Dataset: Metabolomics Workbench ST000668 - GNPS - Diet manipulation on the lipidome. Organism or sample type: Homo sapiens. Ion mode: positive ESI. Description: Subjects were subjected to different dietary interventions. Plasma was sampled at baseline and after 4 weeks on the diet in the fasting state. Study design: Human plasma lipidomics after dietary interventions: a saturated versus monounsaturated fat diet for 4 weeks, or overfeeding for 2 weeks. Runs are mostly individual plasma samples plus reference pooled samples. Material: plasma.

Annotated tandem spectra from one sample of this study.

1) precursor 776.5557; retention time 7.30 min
184.0730 42 C5H15NO4P+
185.0763 10
307.2994 4 C21H39O+
339.2902 14 C21H39O3+
364.2613 7
385.2740 100 C25H37O3+
392.2920 46
508.2804 6 C27H43NO6P+
561.5234 7 C37H69O3+
599.5005 5 C39H67O4+
605.3127 5
634.5402 5
635.5376 27 C43H71O3+
702.5416 53
ID: Ion formula C45H79NO7P+; adduct and structure open. Likely class: Glycerophospholipids. Confidence 1.00.

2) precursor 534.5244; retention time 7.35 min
55.0186 4 C3H3O+
123.1188 5
143.0141 7
145.0133 11
252.2645 5
264.2682 74 C18H34N+
282.2796 7 C18H36NO+
516.5079 20
517.4209 10
534.5242 100 C35H68NO2+ (precursor)
ID: Precursor ion composition C35H68NO2+; no structure assigned.

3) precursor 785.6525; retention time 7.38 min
124.9995 1
184.0730 45 C5H15NO4P+
722.5430 1
767.6401 2 C45H88N2O5P+
770.6025 5
781.6132 3
783.1304 2
783.5838 1
785.6465 100 C45H90N2O6P+ (precursor)
ID: [M+H]+ of SM 40:2;O2, C45H89N2O6P (rule-based lipid annotation).

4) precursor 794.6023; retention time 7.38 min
184.0735 34 C5H15NO4P+
785.6493 21
794.6020 100 C46H85NO7P+ (precursor)
ID: Level 3: PC O-38:5 | C46H84NO7P | [M+H]+.

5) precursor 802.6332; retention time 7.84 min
184.0726 74 C5H15NO4P+
185.0757 13
186.0772 9
337.2732 15 C21H37O3+
339.2881 16 C21H39O3+
601.5162 100
619.5256 10 C39H71O5+
636.5531 30 C39H74NO5+
640.6183 3
744.5828 3
784.6539 3
ID: Lipid: PC 37:1 (C45H88NO8P, [M+H]+).
